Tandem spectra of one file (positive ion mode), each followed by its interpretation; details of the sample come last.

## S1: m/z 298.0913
+++, > 40 %: 148.0378 [C8H6NO2+]; 166.0484 [C8H8NO3+] | ++, 10–40 %: 120.0424 [C7H6NO+] | +, ≤ 10 %: 149.0415; 167.0539; 135.0298; 136.0387
Ion C13H16NO7+, likely [M+H]+ of C13H15NO7; structure open. Eluted at 3.3 min.

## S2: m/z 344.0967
+++, > 40 %: 148.0387 [C8H6NO2+]; 166.0482 [C8H8NO3+] | ++, 10–40 %: 307.0707; 201.1210; 141.0975; 149.0420 | +, ≤ 10 %: 325.0755; 186.1187; 326.0858 [C14H16NO8+]; 120.0412; 86.0941; 308.0804; 200.1402; 156.0981; 127.0846; 167.0518
Ion C14H18NO9+, likely [M+H]+ of C14H17NO9; structure open. Eluted at 2.3 min.

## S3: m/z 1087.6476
+++, > 40 %: 490.2952 [C24H44NO9+]; 508.3057 [C24H46NO10+] | ++, 10–40 %: 544.3264; 491.2982; 526.3163; 337.2523; 509.3091; 545.3297 | +, ≤ 10 %: 527.3195; 492.3012; 338.2552; 319.2411; 510.3117; 546.3333; 528.3214; 236.0913; 227.1417; 355.2624; 380.1855
Ion formula C62H91N2O14+; adduct and structure open. Class: Steroids and steroid derivatives. Eluted at 5.4 min.

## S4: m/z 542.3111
+++, > 40 %: 335.2364 [C21H35OS+]; 353.2469 [C21H37O2S+] | ++, 10–40 %: 336.2395; 488.2790 [C28H42NO4S+]; 506.2897 [C28H44NO5S+]; 317.2258 [C21H33S+]; 227.1422 [C16H19O+]; 236.0907 [C12H14NO4+]; 524.2997; 354.2492; 253.1570 [C18H21O+]; 489.2825; 507.2929 | +, ≤ 10 %: 209.1313 [C16H17+]; 371.2560; 136.0379; 199.1467 [C15H19+]; 318.2294; 235.1472 [C18H19+]; 154.0491 [C7H8NO3+]; 218.0804; 380.1845 [C20H30NO4S+]; 211.1464 [C16H19+]; 225.1628 [C17H21+]; 293.2251 [C22H29+]; 185.1313 [C14H17+]; 192.0641; 241.1569 [C17H21O+]
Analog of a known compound (CC(CCC(=O)NCCS(=O)(=O)O)C1CCC2C3C(O)CC4CC(=O)CCC4(C)C3CC(O)C12C); mass difference +28.0313, +C2H4. That gives C28H47NO7S ([M+H]+). Treat the relationship as a lead only. Eluted at 5.1 min.

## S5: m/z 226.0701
+++, > 40 %: 148.0380 [C8H6NO2+] | ++, 10–40 %: 166.0482 [C8H8NO3+]; 120.0442 [C7H6NO+]; 135.0307 [C7H5NO2+•]; 153.0394 | +, ≤ 10 %: 149.0394; 208.0636; 92.0505; 174.0548
Ion C10H12NO5+, likely [M+H]+ of C10H11NO5; structure open. Class: Carboxylic acids and derivatives. Eluted at 2.4 min.
Structure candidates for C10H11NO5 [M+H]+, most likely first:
  O=C(O)CCNc1cc(C(=O)O)ccc1O (in silico) 0.17
  not listed 0.83

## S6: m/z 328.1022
+++, > 40 %: 162.0537 [C9H8NO2+]; 180.0644 [C9H10NO3+] | ++, 10–40 %: 135.0295 [C7H5NO2+•]; 134.0585 [C8H8NO+] | +, ≤ 10 %: 163.0564; 153.0405; 106.0645 [C7H8N+]; 181.0666; 136.0327; 148.0375; 164.0598; 194.0787; 310.1148; 328.0999 [C14H18NO8+ precursor]; 173.1315
Ion C14H18NO8+, likely [M+H]+ of C14H17NO8; structure open. Eluted at 3.0 min.

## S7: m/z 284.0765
+++, > 40 %: 148.0377 [C8H6NO2+]; 166.0486 [C8H8NO3+] | ++, 10–40 %: 120.0439 [C7H6NO+] | +, ≤ 10 %: 149.0442 [C5H9O5+]; 153.0385 [C4H9O6+]; 135.0270 [C4H7O5+]; 167.0511; 110.0684; 92.0466; 122.0618; 194.0482
Ion C12H14NO7+, likely [M+H]+ of C12H13NO7; structure open. Eluted at 2.5 min.

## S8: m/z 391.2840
+++, > 40 %: 355.2623 | ++, 10–40 %: 213.1621 [C16H21+]; 159.1152 [C12H15+]; 161.1324; 147.1151 [C11H15+]; 356.2658; 145.0997 [C11H13+]; 133.0995 [C10H13+] | +, ≤ 10 %: 261.1836 [C17H25O2+]; 337.2520; 193.1204 [C12H17O2+]; 119.0847 [C9H11+]; 259.1667 [C17H23O2+]; 247.1675 [C16H23O2+]; 185.1320; 121.0995 [C9H13+]; 207.1366 [C13H19O2+]; 245.1522 [C16H21O2+]; 157.1011; 105.0688 [C8H9+]; 107.0844 [C8H11+]; 199.1482; 313.2159; 171.1146 [C13H15+]; 241.1962; 189.1283; 131.0834; 273.1838 [C18H25O2+]
Neutral formula C24H40O5 ([M+H-H2O]+); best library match cholic acid, SMILES C(=O)(O)CCC(C)C1CCC2C3C(O)CC4CC(O)CCC4(C)C3CC(O)C12C. Alternative with the same formula: CC(CCC(=O)O)C1CCC2(O)C3C(O)CC4CC(O)CCC4(C)C3CCC12C. (Lipids and lipid-like molecules > Steroids and steroid derivatives). Eluted at 5.2 min.

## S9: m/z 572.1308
+++, > 40 %: 554.1190 [C27H17FN7O6+]; 536.1081 [C27H15FN7O5+]; 572.1300 [C27H19FN7O7+ precursor] | ++, 10–40 %: 518.0976 [C27H13FN7O4+]; 555.1226; 537.1107 | +, ≤ 10 %: 519.1026; 538.0980; 556.1037; 180.1018; 256.0585
The ion is best explained as C27H19FN7O7+. Eluted at 3.9 min.

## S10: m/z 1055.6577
+++, > 40 %: 492.3111 [C24H46NO9+]; 528.3321 | ++, 10–40 %: 493.3144; 510.3218 [C24H48NO10+]; 529.3355 | +, ≤ 10 %: 511.3253; 339.2679; 494.3172; 530.3380; 321.2574; 236.0909; 340.2716; 512.3278; 330.1700; 316.1545; 175.1470; 1055.6588 [C62H91N2O12+ precursor]; 201.1630
Ion formula C62H91N2O12+; adduct and structure open. Eluted at 5.5 min.

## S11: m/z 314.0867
+++, > 40 %: 148.0380 [C8H6NO2+]; 166.0486 [C8H8NO3+] | ++, 10–40 %: 120.0430 [C7H6NO+] | +, ≤ 10 %: 149.0407; 180.0642 [C9H10NO3+]; 167.0522; 92.0484; 135.0297; 296.0767; 236.0544; 153.0432; 314.0900; 297.0746
Ion C13H16NO8+, likely [M+H]+ of C13H15NO8; structure open. Eluted at 2.7 min.

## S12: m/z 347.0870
+++, > 40 %: 148.0376 [C8H6NO2+]; 166.0491 [C8H8NO3+] | ++, 10–40 %: 120.0423 | +, ≤ 10 %: 149.0402; 167.0523; 120.0809; 92.0492; 136.0396; 329.0721; 86.0939; 121.0432
Ion C16H15N2O7+, likely [M+H]+ of C16H14N2O7; structure open. Eluted at 3.3 min.

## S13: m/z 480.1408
+++, > 40 %: 444.1196 [C22H15FN7O3+]; 462.1290 [C22H17FN7O4+]; 445.1106 | ++, 10–40 %: 463.1242; 427.0929 [C22H12FN6O3+]; 480.1401 [C22H19FN7O5+ precursor] | +, ≤ 10 %: 428.0939; 446.1056; 464.1260; 120.0795 [C8H10N+]; 426.1088; 447.1157; 429.0945; 384.0908; 465.1277; 394.0850; 136.0750; 430.1102; 166.0498; 157.1309; 462.0597
The ion is best explained as C22H19FN7O5+. Eluted at 3.5 min.

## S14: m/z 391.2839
+++, > 40 %: 309.2567 [C23H33+]; 355.2629; 145.0996 [C11H13+] | ++, 10–40 %: 337.2520; 199.1469 [C15H19+]; 310.2601; 149.1310 [C11H17+]; 215.1782 [C16H23+]; 147.1154 [C11H15+]; 159.1157 [C12H15+]; 213.1628 [C16H21+]; 201.1630 [C15H21+]; 227.1773 [C17H23+]; 133.0995 [C10H13+]; 356.2656; 161.1314 [C12H17+]; 119.0842 [C9H11+]; 319.2404 [C24H31+]; 185.1307 [C14H17+] | +, ≤ 10 %: 107.0843 [C8H11+]; 121.0999 [C9H13+]; 245.1538; 187.1475 [C14H19+]; 373.2746; 131.0842 [C10H11+]; 146.1038; 135.1154 [C10H15+]; 109.0999 [C8H13+]
Level 2: 12-Ketolithocholic acid | C24H38O4 | [M+H]+ | C12(C)CCC(O)CC1CCC1C2CC(=O)C2(C)C(C(C)CCC(=O)O)CCC12. (Lipids and lipid-like molecules / Steroids and steroid derivatives). Eluted at 5.7 min.

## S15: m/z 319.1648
+++, > 40 %: 148.0741 [C9H10NO+]; 194.0800 [C10H12NO3+]; 166.0851 [C9H12NO2+] | ++, 10–40 %: 134.0586 [C8H8NO+]; 176.0697 [C10H10NO2+]; 149.0793 | +, ≤ 10 %: 135.0668; 124.0731; 106.0636 [C7H8N+]; 195.0829; 167.0869; 136.0730; 273.1602; 150.0855; 107.0711; 259.1413; 132.0786; 177.0728; 120.0800; 178.0817; 168.0944; 196.0880; 130.0679; 231.1514; 138.0914
Ion C17H23N2O4+, likely [M+H]+ of C17H22N2O4; structure open. Eluted at 3.9 min.

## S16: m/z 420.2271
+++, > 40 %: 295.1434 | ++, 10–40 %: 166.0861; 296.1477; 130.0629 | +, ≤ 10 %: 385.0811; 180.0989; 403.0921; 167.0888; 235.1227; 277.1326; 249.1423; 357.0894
Unknown. Eluted at 5.0 min.

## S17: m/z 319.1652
+++, > 40 %: 148.0742 [C9H10NO+]; 194.0802 [C10H12NO3+]; 166.0851 [C9H12NO2+] | ++, 10–40 %: 134.0590 [C8H8NO+]; 176.0703; 149.0798 | +, ≤ 10 %: 135.0669; 132.0795 [C9H10N+]; 259.1437; 195.0826; 106.0638 [C7H8N+]; 167.0888; 124.0741; 136.0730; 273.1576; 120.0794; 177.0762; 178.0862; 150.0912; 231.1521; 260.1468; 166.0393
Ion C17H23N2O4+, likely [M+H]+ of C17H22N2O4; structure open. Eluted at 3.9 min.

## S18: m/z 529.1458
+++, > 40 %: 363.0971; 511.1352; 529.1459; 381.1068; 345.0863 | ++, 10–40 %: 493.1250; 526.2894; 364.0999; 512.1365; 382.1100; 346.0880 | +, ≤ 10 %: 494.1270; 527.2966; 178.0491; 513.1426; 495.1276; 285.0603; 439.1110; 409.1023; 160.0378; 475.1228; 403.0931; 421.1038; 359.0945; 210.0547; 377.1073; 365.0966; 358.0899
Not annotated. Eluted at 3.2 min.

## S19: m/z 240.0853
+++, > 40 %: 162.0535 [C9H8NO2+]; 135.0304 [C7H5NO2+•] | ++, 10–40 %: 153.0405 [C7H7NO3+•]; 180.0645 [C9H10NO3+]; 134.0588 [C8H8NO+]; 106.0641 [C7H8N+] | +, ≤ 10 %: 163.0570; 107.0340 [C3H7O4+]; 136.0327; 154.0437; 181.0647; 107.0655; 118.0646; 139.0249; 108.0455; 135.0633
Ion C11H14NO5+, likely [M+H]+ of C11H13NO5; structure open. Class: Carboxylic acids and derivatives. Eluted at 2.9 min.

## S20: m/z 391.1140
+++, > 40 %: 196.0590 [C9H10NO4+]; 178.0488 [C9H8NO3+] | ++, 10–40 %: 136.0379 [C7H6NO2+] | +, ≤ 10 %: 197.0631; 179.0520; 152.0693; 137.0405; 108.0447; 154.0487; 110.0596; 180.0539
Ion formula C18H19N2O8+; adduct and structure open. Class: Benzene and substituted derivatives. Eluted at 1.6 min.

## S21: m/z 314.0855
+++, > 40 %: 148.0376 [C8H6NO2+]; 166.0484 [C8H8NO3+] | ++, 10–40 %: 120.0429 [C7H6NO+]; 149.0412 | +, ≤ 10 %: 167.0524; 120.0807 [C8H10N+]; 135.0293; 180.0636; 296.0712; 224.0567; 297.0660; 236.0601; 92.0483; 84.0438; 153.0444; 103.0546; 236.0927; 245.1192; 200.0692
Ion C13H16NO8+, likely [M+H]+ of C13H15NO8; structure open. Eluted at 2.6 min.

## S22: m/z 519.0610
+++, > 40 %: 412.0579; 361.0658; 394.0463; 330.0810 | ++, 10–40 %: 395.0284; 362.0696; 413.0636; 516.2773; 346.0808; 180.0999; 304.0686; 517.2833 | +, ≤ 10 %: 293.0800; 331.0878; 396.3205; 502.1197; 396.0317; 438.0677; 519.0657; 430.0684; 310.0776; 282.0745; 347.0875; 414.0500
Unknown. Eluted at 4.2 min.

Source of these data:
Sample origin: Homo sapiens
Acquired on: impact
Study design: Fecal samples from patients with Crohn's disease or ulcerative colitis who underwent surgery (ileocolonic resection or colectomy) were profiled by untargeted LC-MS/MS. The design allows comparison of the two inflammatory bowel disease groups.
Material: feces
Clinical group: Crohn's disease
Treatment: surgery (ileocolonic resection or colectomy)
Project: SEED Grants - IBD Fecal
Repository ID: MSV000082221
